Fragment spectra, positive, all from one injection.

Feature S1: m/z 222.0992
54.8962 = 4, 58.0657 = 14 C3H8N+, 68.9636 = 5, 69.0701 = 6 C5H9+, 70.0655 = 19 C4H8N+, 72.0811 = 13, 82.0651 = 5 C5H8N+, 84.0810 = 24 C5H10N+, 86.0965 = 17, 91.0547 = 6, 98.0963 = 6 C6H12N+, 112.0148 = 6 C3H2N3O2+, 119.0493 = 17, 126.0913 = 8 C7H12NO+, 129.1023 = 10, 134.9536 = 6, 137.0460 = 11 C5H5N4O+, 144.0815 = 6, 152.0566 = 35 C5H6N5O+, 154.0864 = 46, 175.1190 = 10, 176.1059 = 7, 178.0726 = 100 C7H8N5O+, 178.1231 = 12, 204.0879 = 65 C9H10N5O+, 204.1134 = 22, 204.1383 = 8, 205.0713 = 7 C9H9N4O2+, 222.0983 = 63 C9H12N5O2+ precursor
Identity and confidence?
The ion is C9H12N5O2+. RT = 45 s

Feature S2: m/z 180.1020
56.0500 = 5 C3H6N+, 56.9652 = 4, 60.0813 = 17 C3H10N+, 70.0653 = 2, 79.0545 = 6 C6H7+, 82.0137 = 3, 91.0544 = 4 C7H7+, 92.0496 = 8 C6H6N+, 93.0701 = 5 C7H9+, 100.0244 = 19, 105.0699 = 2, 106.0652 = 10 C7H8N+, 107.0856 = 28 C8H11+, 108.0808 = 61 C7H10N+, 117.0699 = 9 C9H9+, 118.0351 = 8, 119.0731 = 8, 121.0648 = 100 C8H9O+, 132.0806 = 4, 134.0964 = 94 C9H12N+, 135.1042 = 11 C9H13N+•, 136.1121 = 65 C9H14N+, 152.0528 = 3, 152.1070 = 8 C9H14NO+, 162.0911 = 5 C10H12NO+, 165.0953 = 3, 174.9851 = 7, 180.1021 = 97 C10H14NO2+ precursor
Best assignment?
Likely formula C10H13NO2 ([M+H]+, ion C10H14NO2+). RT = 46 s

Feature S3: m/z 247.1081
56.0500 = 8 C3H6N+, 70.0654 = 19 C4H8N+, 72.0810 = 13 C4H10N+, 74.0604 = 6 C3H8NO+, 84.0808 = 13 C5H10N+, 86.0966 = 39, 102.0551 = 17 C4H8NO2+, 104.0531 = 13, 108.0801 = 6 C7H10N+, 110.0627 = 5, 116.0705 = 25 C5H10NO2+, 120.0807 = 18 C8H10N+, 124.0866 = 9, 129.1022 = 12, 130.0655 = 9 C9H8N+, 130.0861 = 8, 134.0809 = 11, 143.8624 = 7, 158.0600 = 61 C10H8NO+, 160.0757 = 19 C10H10NO+, 201.1025 = 100 C12H13N2O+, 247.1084 = 91 C13H15N2O3+ precursor
Which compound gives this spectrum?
Tentative composition C13H15N2O3+. RT = 47 s

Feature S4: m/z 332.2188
61.8944 = 5, 70.0656 = 11 C4H8N+, 72.0812 = 39 C4H10N+, 83.0148 = 4, 84.0809 = 12 C5H10N+, 86.0965 = 100 C5H12N+, 115.8744 = 6, 120.0804 = 6 C8H10N+, 129.1019 = 11 C6H13N2O+, 130.0861 = 9 C6H12NO2+, 185.1652 = 40 C10H21N2O+, 199.1806 = 18 C11H23N2O+, 213.1594 = 14 C11H21N2O2+, 215.1401 = 6
Identity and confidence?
Likely formula C15H29N3O5 ([M+H]+, ion C15H30N3O5+). RT = 47 s.
Chance of each structure for C15H29N3O5 [M+H]+: Leu-Val-Thr, CC(C)CC(N)C(=O)NC(C(=O)NC(C(=O)O)C(C)O)C(C)C: 9%; Ile-Val-Thr, CCC(C)C(N)C(=O)NC(C(=O)NC(C(=O)O)C(C)O)C(C)C: 3%; none of these: 88%

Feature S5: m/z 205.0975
63.9718 = 2, 80.0495 = 3, 84.0808 = 4, 107.0604 = 2, 117.0699 = 2, 118.0653 = 12 C8H8N+, 118.0724 = 2, 120.0808 = 21, 120.9368 = 2, 132.0807 = 7 C9H10N+, 144.0807 = 15 C10H10N+, 145.1017 = 3, 146.0600 = 93 C9H8NO+, 152.0817 = 4, 159.0918 = 9 C10H11N2+, 160.0506 = 9, 162.0663 = 4, 170.0608 = 3 C11H8NO+, 178.0611 = 15, 188.0707 = 100 C11H10NO2+, 195.0518 = 5, 205.1000 = 5
Best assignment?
Neutral formula C11H12N2O2 ([M+H]+); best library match Tryptophan, SMILES NC(Cc1c[nH]c2ccccc12)C(=O)O. Alternative with the same formula: O=C(O)CNCc1c[nH]c2ccccc12. (Organoheterocyclic compounds / Indoles and derivatives). RT = 47 s

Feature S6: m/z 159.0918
55.9349 = 9, 60.0448 = 3, 70.0654 = 3 C4H8N+, 70.9581 = 1, 71.9295 = 1, 72.0810 = 2, 72.9373 = 3, 86.0605 = 1, 86.0967 = 2, 87.0553 = 1, 88.9685 = 2, 90.9479 = 3, 91.0539 = 1, 97.0909 = 1, 113.0710 = 2, 113.9637 = 3, 114.0913 = 4, 115.0544 = 4 C9H7+, 117.0575 = 4, 117.0698 = 2, 125.9609 = 3, 128.9507 = 11, 130.0652 = 12 C9H8N+, 131.0849 = 1, 132.0807 = 68 C9H10N+, 135.9452 = 4, 142.0651 = 9 C10H8N+, 146.9612 = 7, 153.9560 = 2, 159.0917 = 100 C10H11N2+ precursor
Best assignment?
The ion is C10H11N2+. RT = 51 s

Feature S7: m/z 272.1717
60.0561 = 15, 70.0655 = 68 C4H8N+, 72.0810 = 11 C4H10N+, 84.0808 = 10 C5H10N+, 86.0965 = 8, 112.0869 = 7 C5H10N3+, 115.0867 = 9 C5H11N2O+, 116.0706 = 13 C5H10NO2+, 120.0804 = 3, 121.8815 = 3, 128.0705 = 5, 129.1021 = 6, 130.0977 = 3, 139.1796 = 4, 140.0817 = 11 C6H10N3O+, 157.1087 = 5 C6H13N4O+, 158.0924 = 12 C6H12N3O2+, 175.1191 = 89 C6H15N4O2+, 185.1042 = 6, 195.1129 = 4 C10H15N2O2+, 213.1241 = 5 C10H17N2O3+, 226.1136 = 11, 254.1608 = 7 C11H20N5O2+, 255.1458 = 9 C11H19N4O3+, 272.1709 = 100 C11H22N5O3+ precursor
Best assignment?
Formula C11H21N5O3, ion [M+H]+. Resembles Prolylarginine (N=C(N)NCCCC(NC(=O)C1CCCN1)C(=O)O) but not peak for peak; possibly an isomer. Belongs to Organic acids and derivatives > Carboxylic acids and derivatives. RT = 52 s

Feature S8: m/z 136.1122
55.9349 = 4, 56.9653 = 44, 70.0654 = 3, 72.9374 = 3, 79.0544 = 1, 81.0336 = 2, 83.0723 = 1, 91.0542 = 31 C7H7+, 93.0699 = 3, 94.0651 = 1, 107.0856 = 5 C8H11+, 108.0527 = 4, 108.0808 = 100 C7H10N+, 119.0492 = 12, 136.1121 = 100 C9H14N+ precursor
Identity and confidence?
The ion is C9H14N+. RT = 52 s

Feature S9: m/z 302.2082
55.0156 = 4, 58.0656 = 4 C3H8N+, 70.0655 = 20 C4H8N+, 70.9689 = 4, 72.0811 = 58 C4H10N+, 84.0810 = 26 C5H10N+, 86.0965 = 100 C5H12N+, 89.1073 = 12 C4H13N2+, 96.8966 = 5, 120.0810 = 8 C8H10N+, 129.1027 = 6 C6H13N2O+, 144.1020 = 12 C7H14NO2+, 185.1648 = 22 C10H21N2O+, 186.1123 = 7 C9H16NO3+, 199.1801 = 10 C11H23N2O+, 202.1912 = 12 C10H24N3O+, 213.1605 = 8 C11H21N2O2+, 224.1754 = 5 C12H22N3O+, 232.1535 = 6 C11H22NO4+, 260.7748 = 5
Annotation?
Likely formula C14H27N3O4 ([M+H]+, ion C14H28N3O4+). RT = 54 s.
Chance of each structure for C14H27N3O4 [M+H]+: Ile-Val-Ala, CCC(C)C(N)C(=O)NC(C(=O)NC(C)C(=O)O)C(C)C: 23%; Val-Ile-Ala, CCC(C)C(NC(=O)C(N)C(C)C)C(=O)NC(C)C(=O)O: 4%; Leu-Val-Ala, CC(C)CC(N)C(=O)NC(C(=O)NC(C)C(=O)O)C(C)C: 3%; none of these: 70%

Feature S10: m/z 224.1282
58.0655 = 5 C3H8N+, 70.0653 = 3, 84.0810 = 9 C5H10N+, 86.0962 = 3, 91.1122 = 3, 93.0699 = 5 C7H9+, 109.0645 = 5 C7H9O+, 119.0492 = 3, 120.0805 = 5 C8H10N+, 121.0651 = 6 C8H9O+, 121.0842 = 4, 133.0647 = 35 C9H9O+, 135.0807 = 3, 137.0596 = 86 C8H9O2+, 161.0598 = 13 C10H9O2+, 165.0547 = 5 C9H9O3+, 176.0776 = 3, 178.1223 = 23 C11H16NO+, 179.0702 = 100 C10H11O3+, 218.0462 = 2, 224.1280 = 39 C12H18NO3+ precursor
What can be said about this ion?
The ion is C12H18NO3+. Likely class: Carboxylic acids and derivatives. RT = 55 s

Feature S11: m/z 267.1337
54.9483 = 4, 56.0499 = 13 C3H6N+, 58.0657 = 5 C3H8N+, 69.9652 = 4, 70.0655 = 7 C4H8N+, 72.0806 = 5 C4H10N+, 74.0603 = 100 C3H8NO+, 84.0445 = 8 C4H6NO+, 84.0807 = 10 C5H10N+, 95.9036 = 5, 120.0808 = 46 C8H10N+, 130.0648 = 5, 136.0755 = 20 C8H10NO+, 138.9706 = 5, 153.0404 = 23, 166.0863 = 62 C9H12NO2+, 221.1277 = 14 C12H17N2O2+
What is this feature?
Level 3: C13H18N2O4 | [M+H]+ | H-Thr-Phe-OH or isomer | CC(O)C(N)C(=O)NC(Cc1ccccc1)C(=O)O. Compound class: Organic acids and derivatives / Carboxylic acids and derivatives. RT = 55 s

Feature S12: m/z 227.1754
59.0823 = 2, 69.0703 = 4 C5H9+, 70.0654 = 4 C4H8N+, 72.0813 = 2, 84.0808 = 7 C5H10N+, 86.0965 = 100 C5H12N+, 96.0057 = 6, 129.1019 = 3, 131.0899 = 2, 139.0506 = 4, 181.1335 = 4 C10H17N2O+, 182.0567 = 5, 199.1800 = 7 C11H23N2O+, 210.0507 = 3, 227.1753 = 6 C12H23N2O2+ precursor
Best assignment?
The ion is C12H23N2O2+. Likely class: Carboxylic acids and derivatives. RT = 56 s.
Chance of each structure for C12H24N2O3 [M+H-H2O]+: Leucylleucine, CC(C)CC(N)C(=O)NC(CC(C)C)C(=O)O: 5%; H-Leu-Ile-OH, CCC(C)C(NC(=O)C(N)CC(C)C)C(=O)O: 4%; Isoleucylisoleucine, CCC(C)C(N)C(=O)NC(C(=O)O)C(C)CC: 4%; none of these: 87%

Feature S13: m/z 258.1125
70.0656 = 5 C4H8N+, 72.0812 = 4, 84.0809 = 10 C5H10N+, 86.0968 = 7, 104.1075 = 2, 129.1024 = 5, 141.0698 = 3, 147.1139 = 3, 151.9615 = 2, 152.0722 = 2, 168.0804 = 18 C12H10N+, 170.0607 = 3, 186.0912 = 93 C12H12NO+, 198.9758 = 7, 214.0860 = 35 C13H12NO2+, 258.1136 = 100 C15H16NO3+ precursor
Best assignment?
Likely formula C15H15NO3 ([M+H]+, ion C15H16NO3+). RT = 57 s.
Chance of each structure for C15H15NO3 [M+H]+: O=C(OCCO)c1ccc(Cc2ccccc2)cn1 (in silico): 13%; none of these: 87%

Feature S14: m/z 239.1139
56.9334 = 2, 59.0497 = 5 C3H7O+, 70.0655 = 4, 84.0810 = 8 C5H10N+, 85.0648 = 14 C5H9O+, 89.0598 = 3, 120.0806 = 8 C8H10N+, 133.0860 = 3, 137.0458 = 100 C5H5N4O+, 148.1072 = 3, 187.0665 = 2, 211.1445 = 3, 239.1140 = 16 C10H15N4O3+ precursor
Identity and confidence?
Likely formula C10H14N4O3 ([M+H]+, ion C10H15N4O3+). Likely class: Imidazopyrimidines. RT = 59 s.
Chance of each structure for C10H14N4O3 [M+H]+: 9-[4-hydroxy-3-(hydroxymethyl)butyl]-1H-purin-6-one, O=c1[nH]cnc2c1ncn2CCC(CO)CO: 11%; 9-(4-hydroxy-3-methoxybutyl)-1H-purin-6-one, COC(CO)CCn1cnc2c(=O)[nH]cnc21: 5%; none of these: 84%

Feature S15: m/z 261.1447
70.0654 = 9, 72.0810 = 9, 84.0446 = 28 C4H6NO+, 84.0808 = 19, 85.0842 = 7, 86.0965 = 100 C5H12N+, 87.1000 = 6, 110.0963 = 8, 116.0857 = 4, 120.0808 = 19, 124.0754 = 5, 129.1020 = 13, 130.0497 = 7 C5H8NO3+, 130.0866 = 11, 130.1062 = 7, 131.0897 = 4, 132.1020 = 41 C6H14NO2+, 147.1133 = 9, 148.1166 = 6, 187.0891 = 7, 198.1123 = 15 C10H16NO3+, 244.1191 = 8
What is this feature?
Tentative: gamma-Glutamylleucine (C11H20N2O5, [M+H]+), CC(C)CC(NC(=O)CCC(N)C(=O)O)C(=O)O, or a close isomer. (Carboxylic acids and derivatives). RT = 61 s

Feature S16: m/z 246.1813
56.0502 = 3, 61.9659 = 2, 70.0654 = 6 C4H8N+, 71.0491 = 3, 72.0811 = 16 C4H10N+, 84.0809 = 100 C5H10N+, 120.0811 = 4 C8H10N+, 129.1022 = 27 C6H13N2O+, 130.0863 = 13 C6H12NO2+, 147.1127 = 23 C6H15N2O2+, 195.7651 = 3, 200.9726 = 16, 229.1544 = 18 C11H21N2O3+, 246.1812 = 24 C11H24N3O3+ precursor
Best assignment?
Likely formula C11H23N3O3 ([M+H]+, ion C11H24N3O3+). Likely class: Carboxylic acids and derivatives. RT = 66 s.
Chance of each structure for C11H23N3O3 [M+H]+: Lysylvaline, CC(C)C(NC(=O)C(N)CCCCN)C(=O)O: 30%; Valyllysine, CC(C)C(N)C(=O)NC(CCCCN)C(=O)O: 5%; none of these: 65%

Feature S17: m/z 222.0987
58.0656 = 5 C3H8N+, 67.8977 = 3, 70.0654 = 4 C4H8N+, 72.0809 = 3, 84.0810 = 11 C5H10N+, 86.0963 = 16, 93.0933 = 3, 119.0491 = 7, 129.1020 = 7, 152.0569 = 25 C5H6N5O+, 158.1964 = 3, 163.0755 = 3, 168.1404 = 3, 178.0723 = 100 C7H8N5O+, 178.1236 = 5, 204.0881 = 20 C9H10N5O+, 222.0969 = 49 C9H12N5O2+ precursor
What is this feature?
The ion is C9H12N5O2+. RT = 68 s

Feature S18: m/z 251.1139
58.0655 = 3, 69.0702 = 5 C5H9+, 70.0654 = 6 C4H8N+, 79.0548 = 3, 84.0809 = 12 C5H10N+, 86.0965 = 20 C5H12N+, 97.0648 = 12 C6H9O+, 98.0966 = 3, 110.0710 = 7 C5H8N3+, 129.1019 = 6, 137.0459 = 100 C5H5N4O+, 147.1132 = 4, 175.0620 = 7 C8H7N4O+, 205.1338 = 8, 223.1564 = 4, 233.1018 = 5, 234.1498 = 4, 251.1137 = 43 C11H15N4O3+ precursor
Annotation?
Likely formula C11H14N4O3 ([M+H]+, ion C11H15N4O3+). RT = 68 s

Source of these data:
Source given for the study: environmental samples
Instrument: Q Exactive
Method: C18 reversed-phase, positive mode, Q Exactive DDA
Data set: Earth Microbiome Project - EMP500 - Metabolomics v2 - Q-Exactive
